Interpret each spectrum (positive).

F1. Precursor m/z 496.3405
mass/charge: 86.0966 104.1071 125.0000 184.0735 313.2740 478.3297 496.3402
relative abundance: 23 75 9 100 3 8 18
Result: Fragments are those of a lysophosphatidylcholine. Mass fits LPC 16:0, C24H50NO7P, as [M+H]+. Retention time: 5.8 min.
Assigned peaks: m/z 86.0966 C5H12N+; m/z 104.1071 C5H14NO+; m/z 125.0000 C2H6O4P+; m/z 184.0735 C5H15NO4P+; m/z 478.3297 C24H49NO6P+; m/z 496.3402 precursor

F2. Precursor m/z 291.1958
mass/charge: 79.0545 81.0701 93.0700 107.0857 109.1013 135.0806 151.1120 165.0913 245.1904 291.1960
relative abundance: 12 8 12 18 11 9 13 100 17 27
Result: The ion is C18H27O3+. Retention time: 5.8 min.
Assigned peaks: m/z 79.0545 C6H7+; m/z 81.0701 C6H9+; m/z 93.0700 C7H9+; m/z 107.0857 C8H11+; m/z 109.1013 C8H13+; m/z 135.0806 C9H11O+; m/z 151.1120 C10H15O+; m/z 165.0913 C10H13O2+; m/z 245.1904 C17H25O+; m/z 291.1960 precursor

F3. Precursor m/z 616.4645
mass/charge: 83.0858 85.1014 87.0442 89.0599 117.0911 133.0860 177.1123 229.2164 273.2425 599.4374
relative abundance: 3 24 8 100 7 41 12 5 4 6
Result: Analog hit: Polidocanol | CCCCCCCCCCCCOCCOCCOCCOCCOCCOCCOCCOCCOCCO | [M+NH4]+ | delta +15.9949 | +O. Ion C30H66NO11+, neutral C30H62O11. Likely change: an extra oxygen (hydroxylated or oxidized form). The formula is firmer than the structure. Retention time: 5.9 min.
Assigned peaks: m/z 83.0858 C6H11+; m/z 85.1014 C6H13+; m/z 87.0442 C4H7O2+; m/z 89.0599 C4H9O2+; m/z 117.0911 C6H13O2+; m/z 133.0860 C6H13O3+; m/z 177.1123 C8H17O4+; m/z 229.2164 C14H29O2+; m/z 273.2425 C16H33O3+; m/z 599.4374 C30H63O11+

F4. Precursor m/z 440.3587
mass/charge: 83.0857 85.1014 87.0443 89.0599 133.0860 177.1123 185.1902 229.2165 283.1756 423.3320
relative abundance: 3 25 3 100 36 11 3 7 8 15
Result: C22H50NO7+; most likely C22H46O7 as [M+NH4]+. No structure assigned. Retention time: 5.9 min.
Assigned peaks: m/z 85.1014 C6H13+; m/z 89.0599 C4H9O2+; m/z 133.0860 C6H13O3+; m/z 177.1123 C8H17O4+; m/z 229.2165 C14H29O2+; m/z 283.1756 C12H27O7+; m/z 423.3320 C22H47O7+
Structure candidates for C22H46O7 [M+NH4]+, most likely first: CCCCCCCCCCOCCOCCOCCOCCOCCOCCO (0.45); CC(C)CCCCCCCOCCOCCOCCOCCOCCOCCO (0.06); not listed (0.49)

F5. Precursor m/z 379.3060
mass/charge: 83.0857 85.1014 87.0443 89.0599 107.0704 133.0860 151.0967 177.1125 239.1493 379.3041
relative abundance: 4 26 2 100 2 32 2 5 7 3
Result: The ion is C20H43O6+. Retention time: 5.9 min.
Assigned peaks: m/z 85.1014 C6H13+; m/z 89.0599 C4H9O2+; m/z 133.0860 C6H13O3+; m/z 177.1125 C8H17O4+; m/z 239.1493 C10H23O6+; m/z 379.3041 precursor

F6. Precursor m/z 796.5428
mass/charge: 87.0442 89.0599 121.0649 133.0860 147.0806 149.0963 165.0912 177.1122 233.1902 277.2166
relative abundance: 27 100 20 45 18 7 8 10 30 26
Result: C40H78NO14+; most likely C40H74O14 as [M+NH4]+. No structure assigned. Class: Benzene and substituted derivatives. Retention time: 6.0 min.
Assigned peaks: m/z 87.0442 C4H7O2+; m/z 89.0599 C4H9O2+; m/z 121.0649 C8H9O+; m/z 133.0860 C6H13O3+; m/z 147.0806 C10H11O+; m/z 149.0963 C10H13O+; m/z 165.0912 C10H13O2+; m/z 177.1122 C8H17O4+; m/z 233.1902 C16H25O+; m/z 277.2166 C18H29O2+
Structure candidates for C40H74O14 [M+NH4]+, most likely first: Triton X-100.13, CC(C)(C)CC(C)(C)c1ccc(OCCOCCOCCOCCOCCOCCOCCOCCOCCOCCOCCOCCOCCO)cc1 (0.48); CCCCCCCCc1ccc(OCCOCCOCCOCCOCCOCCOCCOCCOCCOCCOCCOCCOCCO)cc1 (0.15); not listed (0.37)

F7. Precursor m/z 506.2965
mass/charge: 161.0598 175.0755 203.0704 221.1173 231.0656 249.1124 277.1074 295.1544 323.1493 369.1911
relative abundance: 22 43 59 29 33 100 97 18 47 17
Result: Unassigned. Retention time: 6.0 min.

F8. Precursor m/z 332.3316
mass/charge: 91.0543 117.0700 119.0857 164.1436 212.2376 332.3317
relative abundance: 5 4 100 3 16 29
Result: The ion is C23H42N+. Retention time: 6.0 min.
Assigned peaks: m/z 91.0543 C7H7+; m/z 119.0857 C9H11+; m/z 212.2376 C14H30N+; m/z 332.3317 precursor

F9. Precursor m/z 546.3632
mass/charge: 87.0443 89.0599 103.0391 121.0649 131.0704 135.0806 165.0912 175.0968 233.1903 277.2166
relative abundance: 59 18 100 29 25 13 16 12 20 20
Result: C28H52NO9+; most likely C28H48O9 as [M+NH4]+. No structure assigned. Retention time: 6.0 min.
Assigned peaks: m/z 87.0443 C4H7O2+; m/z 89.0599 C4H9O2+; m/z 103.0391 C4H7O3+; m/z 121.0649 C8H9O+; m/z 131.0704 C6H11O3+; m/z 135.0806 C9H11O+; m/z 165.0912 C10H13O2+; m/z 175.0968 C8H15O4+; m/z 233.1903 C16H25O+; m/z 277.2166 C18H29O2+
Structure candidates for C28H48O9 [M+NH4]+, most likely first: CC(C)(C)CC(C)(C)c1ccc(OCCOCCOCCOCCOCCOCCOCC(=O)O)cc1 (in silico) (0.22); CCCCCCCCc1ccc(OCCOCCOCCOCCOCCOCCOCC(=O)O)cc1 (0.06); not listed (0.72)

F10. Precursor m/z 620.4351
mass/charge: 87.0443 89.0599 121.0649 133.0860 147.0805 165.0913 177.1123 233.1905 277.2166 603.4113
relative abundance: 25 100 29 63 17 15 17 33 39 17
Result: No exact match. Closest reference: Nonoxynol-9, CCCCCCCCCc1ccc(OCCOCCOCCOCCOCCOCCOCCOCCOCCO)cc1 ([M+NH4]+ 634.4525), shifted by -14.0157 (-CH2). Ion C32H62NO10+, neutral C32H58O10. Most simply one CH2 fewer (demethylated form or lower homolog), position undetermined. The formula is firmer than the structure. Retention time: 6.0 min.
Assigned peaks: m/z 87.0443 C4H7O2+; m/z 89.0599 C4H9O2+; m/z 121.0649 C8H9O+; m/z 133.0860 C6H13O3+; m/z 147.0805 C10H11O+; m/z 165.0913 C10H13O2+; m/z 177.1123 C8H17O4+; m/z 233.1905 C16H25O+; m/z 277.2166 C18H29O2+; m/z 603.4113 C32H59O10+

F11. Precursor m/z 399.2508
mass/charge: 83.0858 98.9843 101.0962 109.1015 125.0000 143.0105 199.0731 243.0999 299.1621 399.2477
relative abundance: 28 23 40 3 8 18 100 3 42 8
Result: [M+H]+, C18H39O7P, C(C)CCOCCOP(=O)(OCCOCCCC)OCCOCCCC, Tri(butoxyethyl)phosphate [level 2]. Retention time: 6.1 min.
Assigned peaks: m/z 83.0858 C6H11+; m/z 98.9843 H4O4P+; m/z 101.0962 C6H13O+ from *CCOCCCC; m/z 125.0000 C2H6O4P+; m/z 143.0105 C2H8O5P+; m/z 199.0731 C6H16O5P+; m/z 243.0999 C8H20O6P+; m/z 299.1621 C12H28O6P+ from *OP(=O)(OCCOCCCC)OCCOCCCC; m/z 399.2477 precursor

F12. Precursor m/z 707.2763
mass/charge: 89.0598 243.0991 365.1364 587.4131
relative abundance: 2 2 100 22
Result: Unknown. Retention time: 6.2 min.

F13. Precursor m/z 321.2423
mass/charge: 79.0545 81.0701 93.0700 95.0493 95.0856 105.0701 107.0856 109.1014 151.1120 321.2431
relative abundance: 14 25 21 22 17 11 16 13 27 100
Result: The ion is C20H33O3+. Retention time: 6.2 min.
Assigned peaks: m/z 79.0545 C6H7+; m/z 81.0701 C6H9+; m/z 93.0700 C7H9+; m/z 95.0493 C6H7O+; m/z 95.0856 C7H11+; m/z 105.0701 C8H9+; m/z 107.0856 C8H11+; m/z 109.1014 C8H13+; m/z 151.1120 C10H15O+; m/z 321.2431 precursor

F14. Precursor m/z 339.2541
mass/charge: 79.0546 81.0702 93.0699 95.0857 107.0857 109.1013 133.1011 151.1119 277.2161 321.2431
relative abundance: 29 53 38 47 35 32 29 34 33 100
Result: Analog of FA 18:3;O; mass difference +44.0262, +C2H4O. So [M+H]+ of C20H34O4. The formula is firmer than the structure. Retention time: 6.2 min.
Assigned peaks: m/z 79.0546 C6H7+; m/z 81.0702 C6H9+; m/z 93.0699 C7H9+; m/z 95.0857 C7H11+; m/z 107.0857 C8H11+; m/z 109.1013 C8H13+; m/z 133.1011 C10H13+; m/z 151.1119 C10H15O+; m/z 277.2161 C18H29O2+; m/z 321.2431 C20H33O3+

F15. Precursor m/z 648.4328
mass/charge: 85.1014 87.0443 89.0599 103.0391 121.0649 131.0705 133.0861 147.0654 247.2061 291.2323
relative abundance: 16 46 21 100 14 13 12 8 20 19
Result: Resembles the [M+NH4]+ spectrum of Nonoxynol-9 (CCCCCCCCCc1ccc(OCCOCCOCCOCCOCCOCCOCCOCCOCCO)cc1, m/z 634.4525); the precursor differs by +O -H2. Formula C33H58O11, [M+NH4]+. The scaffold is a hypothesis. Retention time: 6.4 min.
Assigned peaks: m/z 85.1014 C6H13+; m/z 87.0443 C4H7O2+; m/z 89.0599 C4H9O2+; m/z 103.0391 C4H7O3+; m/z 121.0649 C8H9O+; m/z 131.0705 C6H11O3+; m/z 133.0861 C6H13O3+; m/z 147.0654 C6H11O4+; m/z 247.2061 C17H27O+; m/z 291.2323 C19H31O2+

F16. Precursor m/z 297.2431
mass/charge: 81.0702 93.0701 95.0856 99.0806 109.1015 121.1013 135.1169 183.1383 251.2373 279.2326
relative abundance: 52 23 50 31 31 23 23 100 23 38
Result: The ion is C18H33O3+. Retention time: 6.4 min.
Assigned peaks: m/z 81.0702 C6H9+; m/z 93.0701 C7H9+; m/z 95.0856 C7H11+; m/z 99.0806 C6H11O+; m/z 109.1015 C8H13+; m/z 121.1013 C9H13+; m/z 135.1169 C10H15+; m/z 183.1383 C11H19O2+; m/z 251.2373 C17H31O+; m/z 279.2326 C18H31O2+

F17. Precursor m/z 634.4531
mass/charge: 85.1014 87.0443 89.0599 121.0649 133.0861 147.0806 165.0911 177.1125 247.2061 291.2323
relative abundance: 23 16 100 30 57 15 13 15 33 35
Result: Level 2: Nonoxynol-9 | C33H60O10 | [M+NH4]+ | CCCCCCCCCc1ccc(OCCOCCOCCOCCOCCOCCOCCOCCOCCO)cc1. Retention time: 6.4 min.
Assigned peaks: m/z 85.1014 C6H13+ from *CCCCCC; m/z 87.0443 C4H7O2+; m/z 89.0599 C4H9O2+ from *CCOCCO; m/z 121.0649 C8H9O+; m/z 133.0861 C6H13O3+ from *CCOCCOCCO; m/z 147.0806 C10H11O+; m/z 165.0911 C10H13O2+; m/z 177.1125 C8H17O4+ from *CCOCCOCCOCCO; m/z 247.2061 C17H27O+ from *CCOc1ccc(CCCCCCCCC)cc1; m/z 291.2323 C19H31O2+ from *CCOCCOc1ccc(CCCCCCCCC)cc1

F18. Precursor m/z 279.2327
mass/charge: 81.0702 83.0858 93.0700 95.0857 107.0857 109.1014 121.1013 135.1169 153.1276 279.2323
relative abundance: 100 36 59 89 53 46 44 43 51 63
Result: The ion is C18H31O2+. Retention time: 6.4 min.
Assigned peaks: m/z 81.0702 C6H9+; m/z 83.0858 C6H11+; m/z 93.0700 C7H9+; m/z 95.0857 C7H11+; m/z 107.0857 C8H11+; m/z 109.1014 C8H13+; m/z 121.1013 C9H13+; m/z 135.1169 C10H15+; m/z 153.1276 C10H17O+; m/z 279.2323 precursor

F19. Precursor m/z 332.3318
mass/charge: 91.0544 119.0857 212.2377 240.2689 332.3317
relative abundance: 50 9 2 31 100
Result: Benzyl-dimethyl-tetradecylammonium, CCCCCCCCCCCCCC[N+](C)(C)Cc1ccccc1 or a close isomer (C23H42N, [M]+). Retention time: 6.5 min.
Assigned peaks: m/z 91.0544 C7H7+; m/z 119.0857 C9H11+; m/z 240.2689 C16H34N+; m/z 332.3317 precursor
Structure candidates for C23H42N [M]+, most likely first: Benzyl-dimethyl-tetradecylammonium, CCCCCCCCCCCCCC[N+](C)(C)Cc1ccccc1 (0.98); not listed (0.02)

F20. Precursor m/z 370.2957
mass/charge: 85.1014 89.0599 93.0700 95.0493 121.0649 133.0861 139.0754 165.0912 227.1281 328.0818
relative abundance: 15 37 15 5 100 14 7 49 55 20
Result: C21H40NO4+; most likely C21H36O4 as [M+NH4]+. No structure assigned. Retention time: 6.5 min.
Assigned peaks: m/z 85.1014 C6H13+; m/z 93.0700 C7H9+; m/z 95.0493 C6H7O+; m/z 121.0649 C8H9O+; m/z 139.0754 C8H11O2+; m/z 165.0912 C10H13O2+; m/z 227.1281 C12H19O4+
Structure candidates for C21H36O4 [M+NH4]+, most likely first: CCCCCCC(C)(C)c1ccc(OCCOCCOCCO)cc1 (0.29); not listed (0.71)

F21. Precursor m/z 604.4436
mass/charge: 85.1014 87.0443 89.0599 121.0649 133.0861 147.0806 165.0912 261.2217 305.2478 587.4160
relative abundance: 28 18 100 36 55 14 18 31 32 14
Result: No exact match. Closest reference: Nonoxynol-9, CCCCCCCCCc1ccc(OCCOCCOCCOCCOCCOCCOCCOCCOCCO)cc1 ([M+NH4]+ 634.4525), shifted by -30.0106 (-CH2O). Formula C32H58O9, [M+NH4]+. The link is tentative. Retention time: 6.6 min.
Assigned peaks: m/z 85.1014 C6H13+; m/z 87.0443 C4H7O2+; m/z 121.0649 C8H9O+; m/z 147.0806 C10H11O+; m/z 165.0912 C10H13O2+; m/z 261.2217 C18H29O+; m/z 305.2478 C20H33O2+; m/z 587.4160 C32H59O9+

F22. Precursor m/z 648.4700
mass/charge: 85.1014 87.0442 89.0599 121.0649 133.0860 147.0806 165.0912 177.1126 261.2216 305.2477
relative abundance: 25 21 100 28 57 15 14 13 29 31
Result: Level 3: related to the [M+NH4]+ ion of Nonoxynol-9, CCCCCCCCCc1ccc(OCCOCCOCCOCCOCCOCCOCCOCCOCCO)cc1, with +CH2 (+14.0157 Da). Likely C34H62O10, observed as [M+NH4]+. Most simply one more CH2 (methylated form or homolog), position undetermined. Retention time: 6.6 min.
Assigned peaks: m/z 85.1014 C6H13+; m/z 87.0442 C4H7O2+; m/z 121.0649 C8H9O+; m/z 147.0806 C10H11O+; m/z 165.0912 C10H13O2+; m/z 261.2216 C18H29O+; m/z 305.2477 C20H33O2+

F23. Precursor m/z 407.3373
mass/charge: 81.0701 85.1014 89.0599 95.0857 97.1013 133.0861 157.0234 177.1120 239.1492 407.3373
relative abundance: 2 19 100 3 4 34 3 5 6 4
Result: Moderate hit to Laureth-5, CCCCCCCCCCCCOCCOCCOCCOCCOCCO; C22H46O6 as [M+H]+. The formula is firmer than the structure. The spectrum does not place double bonds or branches. Retention time: 6.6 min.
Assigned peaks: m/z 85.1014 C6H13+; m/z 97.1013 C7H13+; m/z 239.1492 C10H23O6+; m/z 407.3373 precursor

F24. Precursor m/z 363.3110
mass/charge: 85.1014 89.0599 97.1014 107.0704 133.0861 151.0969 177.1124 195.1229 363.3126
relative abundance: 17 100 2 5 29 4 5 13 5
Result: The ion is C20H43O5+. Retention time: 6.6 min.
Assigned peaks: m/z 85.1014 C6H13+; m/z 107.0704 C4H11O3+; m/z 151.0969 C6H15O4+; m/z 195.1229 C8H19O5+; m/z 363.3126 precursor

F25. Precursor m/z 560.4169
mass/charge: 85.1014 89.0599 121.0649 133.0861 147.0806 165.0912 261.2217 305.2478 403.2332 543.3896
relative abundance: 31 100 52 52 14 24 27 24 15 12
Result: C30H58NO8+; most likely C30H54O8 as [M+NH4]+. No structure assigned. Retention time: 6.7 min.
Assigned peaks: m/z 85.1014 C6H13+; m/z 121.0649 C8H9O+; m/z 147.0806 C10H11O+; m/z 165.0912 C10H13O2+; m/z 261.2217 C18H29O+; m/z 305.2478 C20H33O2+; m/z 403.2332 C20H35O8+; m/z 543.3896 C30H55O8+

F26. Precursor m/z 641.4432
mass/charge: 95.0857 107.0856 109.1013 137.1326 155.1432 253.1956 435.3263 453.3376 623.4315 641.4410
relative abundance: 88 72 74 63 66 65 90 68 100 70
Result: Tentative composition C39H61O7+. Another ion of the same compound would help confirm this. Retention time: 6.7 min.
Assigned peaks: m/z 95.0857 C7H11+; m/z 107.0856 C8H11+; m/z 109.1013 C8H13+; m/z 137.1326 C10H17+; m/z 155.1432 C10H19O+; m/z 253.1956 C19H25+; m/z 435.3263 C30H43O2+; m/z 453.3376 C30H45O3+; m/z 623.4315 C39H59O6+; m/z 641.4410 precursor

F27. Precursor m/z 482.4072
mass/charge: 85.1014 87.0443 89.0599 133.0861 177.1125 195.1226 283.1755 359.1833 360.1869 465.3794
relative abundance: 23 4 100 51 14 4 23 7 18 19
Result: C25H56NO7+; most likely C25H52O7 as [M+NH4]+. No structure assigned. Retention time: 6.7 min.
Assigned peaks: m/z 85.1014 C6H13+; m/z 283.1755 C12H27O7+; m/z 465.3794 C25H53O7+
Structure candidates for C25H52O7 [M+NH4]+, most likely first: CCCCCCCCCCCCCOCCOCCOCCOCCOCCOCCO (0.30); CC(C)CCCCCCCCCCOCCOCCOCCOCCOCCOCCO (0.09); not listed (0.61)

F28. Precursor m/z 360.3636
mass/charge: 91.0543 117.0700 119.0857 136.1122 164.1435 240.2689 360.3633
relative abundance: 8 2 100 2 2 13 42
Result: The ion is C25H46N+. Class: Benzene and substituted derivatives. Retention time: 6.7 min.
Assigned peaks: m/z 91.0543 C7H7+; m/z 119.0857 C9H11+; m/z 240.2689 C16H34N+; m/z 360.3633 precursor

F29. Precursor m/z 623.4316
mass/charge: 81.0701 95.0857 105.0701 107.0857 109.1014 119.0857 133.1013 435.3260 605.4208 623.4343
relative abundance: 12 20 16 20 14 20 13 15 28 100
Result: The ion is C39H59O6+. Retention time: 6.8 min.
Assigned peaks: m/z 81.0701 C6H9+; m/z 95.0857 C7H11+; m/z 105.0701 C8H9+; m/z 107.0857 C8H11+; m/z 109.1014 C8H13+; m/z 119.0857 C9H11+; m/z 133.1013 C10H13+; m/z 435.3260 C30H43O2+; m/z 605.4208 C39H57O5+; m/z 623.4343 precursor

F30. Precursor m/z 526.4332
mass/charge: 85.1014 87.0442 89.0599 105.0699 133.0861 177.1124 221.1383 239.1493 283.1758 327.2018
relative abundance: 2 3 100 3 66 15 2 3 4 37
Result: C27H60NO8+; most likely C27H56O8 as [M+NH4]+. No structure assigned. Retention time: 6.8 min.
Assigned peaks: m/z 327.2018 C14H31O8+
Structure candidates for C27H56O8 [M+NH4]+, most likely first: CCCCCCCCCCCCCOCCOCCOCCOCCOCCOCCOCCO (0.19); CCCCCCCCCCCC(C)OCCOCCOCCOCCOCCOCCOCCO (in silico) (0.10); not listed (0.71)

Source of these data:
Source given for the study: Homo sapiens
Acquired on: Q Exactive
Preparation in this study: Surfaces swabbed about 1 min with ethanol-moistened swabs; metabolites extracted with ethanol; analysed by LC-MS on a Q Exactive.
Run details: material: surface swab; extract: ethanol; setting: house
Data set: Homechem LCMS data
